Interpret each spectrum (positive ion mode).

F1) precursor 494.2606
69.0343 = 100 [C4H5O+]; 155.0706 = 83 [C8H11O3+]; 173.0813 = 28 [C8H13O4+]; 87.0447 = 22 [C4H7O2+]; 191.0919 = 16 [C8H15O5+]; 105.0551 = 11 [C4H9O3+]; 259.1183 = 7 [C12H19O6+]; 235.0557 = 6; 89.0604 = 5 [C4H9O2+]; 241.1077 = 5 [C12H17O5+]
Interpretation: Likely formula C22H36O11 ([M+NH4]+, ion C22H40NO11+). Likely class: Carboxylic acids and derivatives. (p = 0.97). It comes off at 209 s.
Candidates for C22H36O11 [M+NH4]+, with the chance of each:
  CCOC(=O)CC(C)OC(=O)CC(C)OC(=O)CC(C)OC(=O)CC(C)OC(=O)CC(C)O (in silico): 19%
  something else: 81%

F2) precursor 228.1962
95.0862 = 100 [C7H11+ (C6H15NO2 lost)]; 109.1017 = 76 [C8H13+ (C5H13NO2 lost)]; 175.1487 = 62 [C13H19+ (2 H2O + NH3 lost)]; 83.0863 = 48 [C6H11+ (C7H15NO2 lost)]; 97.1018 = 37 [C7H13+ (C6H13NO2 lost)]; 81.0707 = 37 [C6H9+ (C7H17NO2 lost)]; 133.1016 = 26 [C10H13+ (C3H13NO2 lost)]; 119.0860 = 20 [C9H11+ (C4H15NO2 lost)]; 100.1127 = 20 [C6H14N+ (C7H12O2 lost)]; 193.1593 = 18 [C13H21O+ (H2O + NH3 lost)]
Interpretation: The ion is C13H26NO2+. Likely class: Fatty Acyls. (p = 1.00). It comes off at 219 s.

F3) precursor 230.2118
72.0816 = 100 [C4H10N+ (C9H18O2 lost)]; 185.1540 = 85 [C11H21O2+ (C2H7N lost)]; 230.2119 = 30 [precursor]; 90.0920 = 18 [C4H12NO+ (C9H16O lost)]; 186.1575 = 10; 184.2063 = 6 [C12H26N+ (CH2O2 lost)]; 184.1338 = 6; 174.1129 = 4; 73.0849 = 3; 57.0707 = 3
Interpretation: Likely formula C13H27NO2 ([M+H]+, ion C13H28NO2+). (p = 0.85). It comes off at 210 s.

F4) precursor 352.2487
58.0660 = 100 [C3H8N+]; 352.2496 = 57 [precursor]; 221.1175 = 15 [C13H17O3+ (C7H17NO lost)]; 85.0291 = 15 [C4H5O2+]; 321.2065 = 11 [C19H29O4+ (CH5N lost)]; 76.0765 = 9 [C3H10NO+]; 185.1540 = 9 [C11H21O2+ (C9H13NO2 lost)]; 301.2167 = 6; 95.0862 = 5 [C7H11+]; 175.1119 = 4 [C12H15O+ (C8H19NO3 lost)]
Interpretation: The ion is C20H34NO4+. (p = 0.99). It comes off at 212 s.

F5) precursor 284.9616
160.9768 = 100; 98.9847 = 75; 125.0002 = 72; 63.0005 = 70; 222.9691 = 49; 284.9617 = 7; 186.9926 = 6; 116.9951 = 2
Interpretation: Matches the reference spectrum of Tris(2-chloroethyl) phosphate. Formula C6H12Cl3O4P, ion [M+H]+, structure O=P(OCCCl)(OCCCl)OCCCl. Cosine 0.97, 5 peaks. It comes off at 215 s.

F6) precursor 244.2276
72.0816 = 100 [C4H10N+ (C10H20O2 lost)]; 199.1697 = 84 [C12H23O2+ (C2H7N lost)]; 226.2169 = 71 [C14H28NO+ (H2O lost)]; 244.2282 = 56 [precursor]; 198.2222 = 26 [C13H28N+ (CH2O2 lost)]; 90.0921 = 21 [C4H12NO+ (C10H18O lost)]; 95.0863 = 20 [C7H11+ (C7H19NO2 lost)]; 109.1017 = 18 [C8H13+ (C6H17NO2 lost)]; 97.1018 = 18 [C7H13+ (C7H17NO2 lost)]; 121.1016 = 18 [C9H13+ (C5H17NO2 lost)]
Interpretation: The ion is C14H30NO2+. (p = 0.98). It comes off at 220 s.

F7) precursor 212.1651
166.1593 = 100 [C11H20N+ (CH2O2 lost)]; 212.1643 = 95 [precursor]; 149.1328 = 86 [C11H17+ (CH5NO2 lost)]; 83.0863 = 39 [C6H11+ (C6H11NO2 lost)]; 81.0706 = 28 [C6H9+ (C6H13NO2 lost)]; 93.0705 = 28 [C7H9+ (C5H13NO2 lost)]; 167.1433 = 27 [C11H19O+ (CH3NO lost)]; 107.0860 = 27 [C8H11+ (C4H11NO2 lost)]; 95.0862 = 23 [C7H11+ (C5H11NO2 lost)]; 69.0707 = 21 [C5H9+ (C7H13NO2 lost)]
Interpretation: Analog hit: Dodecanedioic acid | O=C(O)CCCCCCCCCCC(=O)O | [M+H-H2O]+ | delta -0.9840 | +HN -O. That gives C12H22NO2+. Treat the relationship as a lead only. It comes off at 199 s.

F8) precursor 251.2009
95.0862 = 100 [C7H11+ (C9H16O2 lost)]; 109.1017 = 76 [C8H13+ (C8H14O2 lost)]; 81.0706 = 74 [C6H9+ (C10H18O2 lost)]; 121.1016 = 61 [C9H13+ (C7H14O2 lost)]; 193.0864 = 43; 98.9848 = 40; 251.2005 = 39 [precursor]; 135.1171 = 38 [C10H15+ (C6H12O2 lost)]; 133.1014 = 37 [C10H13+ (C6H14O2 lost)]; 107.0861 = 36 [C8H11+ (C8H16O2 lost)]
Interpretation: The ion is C16H27O2+. Likely class: Fatty Acyls. (p = 1.00). It comes off at 217 s.

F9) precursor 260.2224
260.2225 = 100 [precursor]; 116.0710 = 60 [C5H10NO2+ (C9H20O lost)]; 102.0555 = 23 [C4H8NO2+ (C10H22O lost)]; 214.2169 = 6 [C13H28NO+ (CH2O2 lost)]; 242.2119 = 4 [C14H28NO2+ (H2O lost)]; 88.0764 = 3 [C4H10NO+ (C10H20O2 lost)]; 57.0708 = 3 [C4H9+]; 117.0747 = 2; 120.0659 = 2; 199.1696 = 2
Interpretation: Likely formula C14H29NO3 ([M+H]+, ion C14H30NO3+). (p = 0.87). It comes off at 210 s.

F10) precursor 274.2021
256.1914 = 100 [C14H26NO3+ (H2O lost)]; 72.0816 = 90 [C4H10N+]; 58.0660 = 62 [C3H8N+]; 238.1801 = 35; 76.0766 = 35 [C3H10NO+ (C11H18O3 lost)]; 88.0763 = 22 [C4H10NO+ (C10H18O3 lost)]; 229.9282 = 21; 90.0919 = 21 [C4H12NO+ (C10H16O3 lost)]; 257.1932 = 19; 86.0606 = 18 [C4H8NO+ (C10H20O3 lost)]
Interpretation: Best ion formula, uncertain: C14H28NO4+. (p = 0.53). It comes off at 194 s.

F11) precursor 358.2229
297.1703 = 100 [C16H25O5+ (C2H7NO lost)]; 115.0758 = 46 [C6H11O2+]; 106.0869 = 42 [C4H12NO2+]; 87.0811 = 37 [C5H11O+]; 197.0813 = 25 [C10H13O4+ (C8H19NO2 lost)]; 358.2252 = 23 [precursor]; 241.1074 = 22 [C12H17O5+ (C6H15NO lost)]; 72.0817 = 20 [C4H10N+]; 88.0764 = 18 [C4H10NO+]; 169.0861 = 18 [C9H13O3+ (C9H19NO3 lost)]
Interpretation: Best ion formula, uncertain: C18H32NO6+. (p = 0.54). It comes off at 216 s.

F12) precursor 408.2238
69.0343 = 100 [C4H5O+]; 155.0705 = 87 [C8H11O3+]; 173.0811 = 53 [C8H13O4+]; 87.0447 = 47 [C4H7O2+]; 191.0915 = 32 [C8H15O5+]; 105.0551 = 22 [C4H9O3+]; 149.0186 = 19; 98.1055 = 7; 235.0547 = 7; 156.0738 = 6
Interpretation: Likely formula C18H30O9 ([M+NH4]+, ion C18H34NO9+). Likely class: Carboxylic acids and derivatives. (p = 0.92). It comes off at 198 s.
Candidates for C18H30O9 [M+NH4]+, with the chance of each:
  CCOC(=O)CC(C)OC(=O)CC(C)OC(=O)CC(C)OC(=O)CC(C)O (in silico): 21%
  something else: 79%

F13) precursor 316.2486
72.0816 = 100; 255.1958 = 45 [C15H27O3+ (C2H7NO lost)]; 90.0920 = 44; 95.0862 = 29 [C7H11+]; 145.1011 = 28 [C11H13+ (C6H21NO4 lost)]; 109.1018 = 20 [C8H13+]; 81.0707 = 19 [C6H9+]; 121.1017 = 17 [C9H13+ (C8H21NO4 lost)]; 123.1171 = 16 [C9H15+ (C8H19NO4 lost)]; 102.0920 = 15
Interpretation: The ion is C17H34NO4+. (p = 0.98). It comes off at 211 s.

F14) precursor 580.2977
69.0344 = 100 [C4H5O+]; 155.0706 = 92 [C8H11O3+]; 173.0814 = 20 [C8H13O4+]; 87.0448 = 18 [C4H7O2+]; 191.0923 = 10 [C8H15O5+]; 105.0553 = 7 [C4H9O3+]; 259.1186 = 7 [C12H19O6+]; 156.0738 = 5; 70.0379 = 4; 235.0563 = 4
Interpretation: Likely formula C26H42O13 ([M+NH4]+, ion C26H46NO13+). Likely class: Carboxylic acids and derivatives. (p = 0.91). It comes off at 218 s.
Candidates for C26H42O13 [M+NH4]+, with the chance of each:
  CCOC(=O)CC(C)OC(=O)CC(C)OC(=O)CC(C)OC(=O)CC(C)OC(=O)CC(C)OC(=O)CC(C)O (in silico): 21%
  something else: 79%

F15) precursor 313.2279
228.1261 = 100 [C14H16N2O+•]; 229.1318 = 21; 255.1496 = 20 [C16H19N2O+ (C4H10 lost)]; 281.2017 = 16 [C19H25N2+ (CH4O lost)]; 197.1077 = 10 [C13H13N2+ (C7H16O lost)]; 184.1000 = 10 [C12H12N2+•]; 225.1391 = 9 [C15H17N2+ (C5H12O lost)]; 256.1531 = 4; 313.2265 = 4 [precursor]; 282.2052 = 4
Interpretation: Likely formula C20H28N2O ([M+H]+, ion C20H29N2O+). (p = 0.95). It comes off at 208 s.

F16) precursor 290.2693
290.2701 = 100 [precursor]; 150.1129 = 16 [C6H16NO3+ (C10H20 lost)]; 132.1023 = 10 [C6H14NO2+ (C10H22O lost)]; 246.2433 = 5 [C14H32NO2+ (C2H4O lost)]; 228.2325 = 3 [C14H30NO+ (C2H6O2 lost)]; 267.0590 = 2; 88.0764 = 2 [C4H10NO+]; 114.0915 = 1 [C6H12NO+ (C10H24O2 lost)]; 95.0864 = 1 [C7H11+ (C9H25NO3 lost)]; 109.1015 = 1 [C8H13+ (C8H23NO3 lost)]
Interpretation: The ion is C16H36NO3+. (p = 1.00). It comes off at 205 s.

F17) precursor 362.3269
362.3271 = 100 [precursor]; 132.1023 = 15 [C6H14NO2+]; 194.1392 = 9 [C8H20NO4+ (C12H24 lost)]; 274.2747 = 5 [C16H36NO2+ (C4H8O2 lost)]; 176.1286 = 4 [C8H18NO3+ (C12H26O lost)]; 318.3011 = 3 [C18H40NO3+ (C2H4O lost)]; 256.2639 = 3 [C16H34NO+ (C4H10O3 lost)]; 114.0919 = 2 [C6H12NO+]; 88.0401 = 1 [C3H6NO2+]; 88.0764 = 1 [C4H10NO+]
Interpretation: The ion is C20H44NO4+. (p = 1.00). It comes off at 221 s.

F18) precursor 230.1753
130.1231 = 100 [C7H16NO+ (C5H8O2 lost)]; 212.2377 = 21; 62.0610 = 15 [C2H8NO+ (C10H16O2 lost)]; 212.0659 = 10; 57.0708 = 7 [C4H9+ (C8H15NO3 lost)]; 131.1264 = 6; 156.1023 = 6 [C8H14NO2+ (C4H10O lost)]; 71.0864 = 6 [C5H11+ (C7H13NO3 lost)]; 85.1019 = 4 [C6H13+ (C6H11NO3 lost)]; 112.1126 = 3
Interpretation: C12H23NO3, seen as [M+H]+; assigned to Icaridin, CCC(C)OC(=O)N1CCCCC1CCO. Likely class: Piperidines. (p = 1.00). It comes off at 225 s.
Candidates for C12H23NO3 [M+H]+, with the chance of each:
  Icaridin, CCC(C)OC(=O)N1CCCCC1CCO: 100%
  something else: 0%

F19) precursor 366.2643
72.0816 = 100 [C4H10N+]; 366.2645 = 77 [precursor]; 321.2065 = 12 [C19H29O4+ (C2H7N lost)]; 90.0920 = 7 [C4H12NO+]; 85.0291 = 6 [C4H5O2+]; 221.1176 = 5 [C13H17O3+ (C8H19NO lost)]; 73.0849 = 3; 322.2099 = 2
Interpretation: Best ion formula, uncertain: C21H36NO4+. (p = 0.60). It comes off at 214 s.

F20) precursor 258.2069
240.1961 = 100 [C14H26NO2+ (H2O lost)]; 226.1806 = 24 [C13H24NO2+ (CH4O lost)]; 180.1749 = 22 [C12H22N+ (C2H6O3 lost)]; 241.1992 = 15; 240.2685 = 14; 95.0862 = 13 [C7H11+ (C7H17NO3 lost)]; 107.0860 = 10 [C8H11+ (C6H17NO3 lost)]; 72.0816 = 10 [C4H10N+ (C10H18O3 lost)]; 81.0705 = 9 [C6H9+ (C8H19NO3 lost)]; 104.1076 = 9 [C5H14NO+ (C9H14O2 lost)]
Interpretation: The ion is C14H28NO3+. (p = 0.98). It comes off at 213 s.

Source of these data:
Species: Mus musculus
Instrument: Q Exactive Plus
Strain: Neuro-2a
Treatment: acetamiprid
Material: cells
Study: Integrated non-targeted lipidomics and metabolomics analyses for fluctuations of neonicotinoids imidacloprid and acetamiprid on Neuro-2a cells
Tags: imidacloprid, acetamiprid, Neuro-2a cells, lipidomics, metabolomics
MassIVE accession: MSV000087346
